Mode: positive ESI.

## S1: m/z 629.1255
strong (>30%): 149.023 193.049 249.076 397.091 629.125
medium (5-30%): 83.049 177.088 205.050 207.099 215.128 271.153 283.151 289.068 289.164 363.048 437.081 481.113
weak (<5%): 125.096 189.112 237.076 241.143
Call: Unknown. RT = 8.3 min

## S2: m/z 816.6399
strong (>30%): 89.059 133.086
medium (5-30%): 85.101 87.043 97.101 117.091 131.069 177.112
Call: Ion C42H90NO13+, likely [M+NH4]+ of C42H86O13; structure open. Likely class: Organooxygen compounds. (p = 0.94). RT = 11.6 min.
Possible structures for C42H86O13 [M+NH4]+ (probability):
- 0.30 CCCCCCCCCCCCCCCCCCOCCOCCOCCOCCOCCOCCOCCOCCOCCOCCOCCOCCO
- 0.70 something else
Peak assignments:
- 177.112 C8H17O4+
- 133.086 C6H13O3+
- 131.069 C6H11O3+
- 117.091 C6H13O2+
- 97.101 C7H13+
- 89.059 C4H9O2+
- 87.043 C4H7O2+
- 85.101 C6H13+

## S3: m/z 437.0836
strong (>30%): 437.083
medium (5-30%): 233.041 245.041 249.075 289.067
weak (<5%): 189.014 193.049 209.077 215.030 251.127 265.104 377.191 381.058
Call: Ion C21H18NaO9+, likely [M+Na]+ of C21H18O9; structure open. (p = 0.95). RT = 6.9 min.
Possible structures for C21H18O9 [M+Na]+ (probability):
- 0.20 O=C(O)c1ccccc1C(=O)OCCOC(=O)c1ccccc1C(=O)OCC1CO1 (in silico)
- 0.80 something else
Peak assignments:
- 437.083 C21H18NaO9+ (precursor)
- 381.058 C18H14NaO8+ loss of C3H4O
- 289.067 C13H14NaO6+ loss of C8H4O3
- 249.075 C13H13O5+ loss of C8H5NaO4
- 245.041 C11H10NaO5+ loss of C10H8O4
- 233.041 C10H10NaO5+
- 215.030 C10H8NaO4+
- 193.049 C10H9O4+

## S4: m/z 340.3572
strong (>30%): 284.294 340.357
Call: The ion is C22H46NO+. (p = 0.95). RT = 11.8 min.
Peak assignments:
- 340.357 C22H46NO+ (precursor)
- 284.294 C18H38NO+ loss of C4H8

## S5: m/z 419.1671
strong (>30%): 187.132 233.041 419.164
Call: The ion is C20H28NaO8+. (p = 0.99). RT = 6.6 min.
Peak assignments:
- 419.164 C20H28NaO8+ (precursor)
- 233.041 C10H10NaO5+ loss of C10H18O3
- 187.132 C10H19O3+

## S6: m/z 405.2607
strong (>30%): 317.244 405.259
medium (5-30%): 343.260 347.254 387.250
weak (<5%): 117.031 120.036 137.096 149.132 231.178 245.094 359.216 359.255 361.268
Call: Ion C22H38NaO5+, likely [M+Na]+ of C22H38O5; structure open. (p = 0.94). RT = 9.2 min.
Peak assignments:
- 405.259 C22H38NaO5+ (precursor)
- 387.250 C22H36NaO4+ loss of H2O
- 359.255 C21H36NaO3+ loss of CH2O2
- 347.254 C20H36NaO3+ loss of C2H2O2
- 343.260 C21H36NaO2+ loss of CH2O3
- 317.244 C19H34NaO2+ loss of C3H4O3
- 149.132 C11H17+
- 137.096 C9H13O+
- 117.031 C6H6NaO+

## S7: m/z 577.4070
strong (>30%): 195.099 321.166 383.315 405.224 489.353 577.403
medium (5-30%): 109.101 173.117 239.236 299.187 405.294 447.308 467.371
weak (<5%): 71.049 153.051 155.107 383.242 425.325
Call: Ion C32H58NaO7+, likely [M+Na]+ of C32H58O7; structure open. Likely class: Glycerolipids. (p = 0.98). RT = 11.8 min.
Peak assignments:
- 577.403 C32H58NaO7+ (precursor)
- 489.353 C28H50NaO5+ loss of C4H8O2
- 467.371 C28H51O5+ loss of C4H7NaO2
- 447.308 C25H44NaO5+ loss of C7H14O2
- 425.325 C25H45O5+ loss of C7H13NaO2
- 405.224 C21H34NaO6+ loss of C11H24O
- 383.315 C23H43O4+ loss of C9H15NaO3
- 383.242 C21H35O6+ loss of C11H23NaO
- 321.166 C16H26NaO5+
- 239.236 C16H31O+
- 195.099 C9H16NaO3+
- 173.117 C9H17O3+
- 155.107 C9H15O2+
- 153.051 C6H10NaO3+
- 109.101 C8H13+
- 71.049 C4H7O+

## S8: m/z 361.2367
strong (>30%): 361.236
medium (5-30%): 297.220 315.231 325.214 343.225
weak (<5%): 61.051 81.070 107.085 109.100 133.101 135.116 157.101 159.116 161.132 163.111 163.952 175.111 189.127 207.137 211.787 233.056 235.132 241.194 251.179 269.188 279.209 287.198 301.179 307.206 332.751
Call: Ion C22H33O4+, likely [M+H]+ of C22H32O4; structure open. (p = 0.92). RT = 6.8 min.
Possible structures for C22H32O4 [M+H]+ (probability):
- 0.19 CC(C(=O)O)C1CCC2C3CCC4CC5CCC4(C)C3(O5)C(=O)CC12C
- 0.06 CC(C(=O)O)C1CCC2C3CCC4CC(=O)CCC4(C)C3C(=O)CC12C
- 0.05 CC(C(=O)O)C1CCC2C3CCC4CC(O)CCC4(C)C3=CC(=O)C12C
- 0.70 something else
Peak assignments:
- 361.236 C22H33O4+ (precursor)
- 343.225 C22H31O3+ loss of H2O
- 315.231 C21H31O2+ loss of CH2O2
- 307.206 C22H27O+ loss of 3 H2O
- 301.179 C19H25O3+ loss of C3H8O
- 297.220 C21H29O+ loss of CH2O2 + H2O
- 251.179 C19H23+ loss of C3H10O4
- 241.194 C18H25+ loss of C4H8O4
- 235.132 C14H19O3+ loss of C8H14O
- 207.137 C13H19O2+ loss of C9H14O2
- 189.127 C13H17O+ loss of C9H16O3
- 175.111 C12H15O+ loss of C10H18O3
- 163.111 C11H15O+ loss of C11H18O3
- 161.132 C12H17+
- 159.116 C12H15+
- 157.101 C12H13+
- 135.116 C10H15+
- 133.101 C10H13+
- 109.100 C8H13+
- 107.085 C8H11+
- 81.070 C6H9+

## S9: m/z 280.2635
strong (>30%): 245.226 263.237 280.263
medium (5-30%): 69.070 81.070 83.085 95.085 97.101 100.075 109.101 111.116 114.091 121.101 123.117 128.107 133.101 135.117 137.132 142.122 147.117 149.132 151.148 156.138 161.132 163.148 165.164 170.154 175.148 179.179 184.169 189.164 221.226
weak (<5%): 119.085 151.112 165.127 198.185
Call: The ion is C18H34NO+. Likely class: Fatty Acyls. (p = 1.00). RT = 10.2 min.
Peak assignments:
- 280.263 C18H34NO+ (precursor)
- 263.237 C18H31O+ loss of NH3
- 245.226 C18H29+ loss of H2O + NH3
- 221.226 C16H29+ loss of C2H5NO
- 198.185 C12H24NO+ loss of C6H10
- 184.169 C11H22NO+ loss of C7H12
- 179.179 C13H23+ loss of C5H11NO
- 170.154 C10H20NO+ loss of C8H14
- 165.164 C12H21+ loss of C6H13NO
- 165.127 C11H17O+ loss of C7H17N
- 163.148 C12H19+ loss of C6H15NO
- 156.138 C9H18NO+ loss of C9H16
- 151.148 C11H19+ loss of C7H15NO
- 151.112 C10H15O+ loss of C8H19N
- 149.132 C11H17+ loss of C7H17NO
- 147.117 C11H15+ loss of C7H19NO
- 142.122 C8H16NO+ loss of C10H18
- 137.132 C10H17+ loss of C8H17NO
- 135.117 C10H15+ loss of C8H19NO
- 133.101 C10H13+ loss of C8H21NO
- 128.107 C7H14NO+ loss of C11H20
- 123.117 C9H15+ loss of C9H19NO
- 121.101 C9H13+ loss of C9H21NO
- 119.085 C9H11+ loss of C9H23NO
- 114.091 C6H12NO+ loss of C12H22
- 111.116 C8H15+ loss of C10H19NO
- 109.101 C8H13+ loss of C10H21NO
- 100.075 C5H10NO+ loss of C13H24
- 97.101 C7H13+ loss of C11H21NO
- 95.085 C7H11+ loss of C11H23NO
- 83.085 C6H11+ loss of C12H23NO
- 81.070 C6H9+ loss of C12H25NO
- 69.070 C5H9+

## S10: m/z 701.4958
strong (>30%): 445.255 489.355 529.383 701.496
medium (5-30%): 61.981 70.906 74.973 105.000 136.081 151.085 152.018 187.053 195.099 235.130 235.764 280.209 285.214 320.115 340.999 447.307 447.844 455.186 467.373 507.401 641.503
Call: Ion C40H70NaO8+, likely [M+Na]+ of C40H70O8; structure open. Likely class: Glycerolipids. (p = 0.93). RT = 12.1 min.
Peak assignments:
- 701.496 C40H70NaO8+ (precursor)
- 507.401 C29H56NaO5+ loss of C11H14O3
- 467.373 C28H51O5+
- 447.307 C25H44NaO5+
- 445.255 C24H38NaO6+
- 235.130 C12H20NaO3+
- 195.099 C9H16NaO3+

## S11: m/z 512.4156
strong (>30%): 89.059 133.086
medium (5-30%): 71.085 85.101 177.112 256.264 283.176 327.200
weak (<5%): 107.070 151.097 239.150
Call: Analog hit: Polidocanol | CCCCCCCCCCCCOCCOCCOCCOCCOCCOCCOCCOCCOCCO | [M+NH4]+ | delta -88.0524 | -C4H8O2. Likely C26H54O8, observed as [M+NH4]+. The scaffold is a hypothesis. RT = 10.2 min.
Peak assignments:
- 327.200 C14H31O8+ loss of C12H27N
- 177.112 C8H17O4+
- 151.097 C6H15O4+
- 133.086 C6H13O3+
- 107.070 C4H11O3+
- 89.059 C4H9O2+
- 85.101 C6H13+
- 71.085 C5H11+

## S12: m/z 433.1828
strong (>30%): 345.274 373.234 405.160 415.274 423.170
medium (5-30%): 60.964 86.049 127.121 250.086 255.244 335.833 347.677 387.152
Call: No confident match or formula. RT = 9.4 min

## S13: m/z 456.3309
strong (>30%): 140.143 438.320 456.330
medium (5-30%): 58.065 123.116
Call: Ion C25H46NO6+, likely [M+H]+ of C25H45NO6; structure open. Likely class: Fatty Acyls. (p = 0.93). RT = 6.6 min.
Peak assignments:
- 456.330 C25H46NO6+ (precursor)
- 438.320 C25H44NO5+ loss of H2O
- 140.143 C9H18N+
- 123.116 C9H15+
- 58.065 C3H8N+

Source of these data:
MS platform: LTQ Orbitrap Elite
Sample metadata: run type: blank; method: LC-MS/MS positive mode, LTQ Orbitrap Elite
Study: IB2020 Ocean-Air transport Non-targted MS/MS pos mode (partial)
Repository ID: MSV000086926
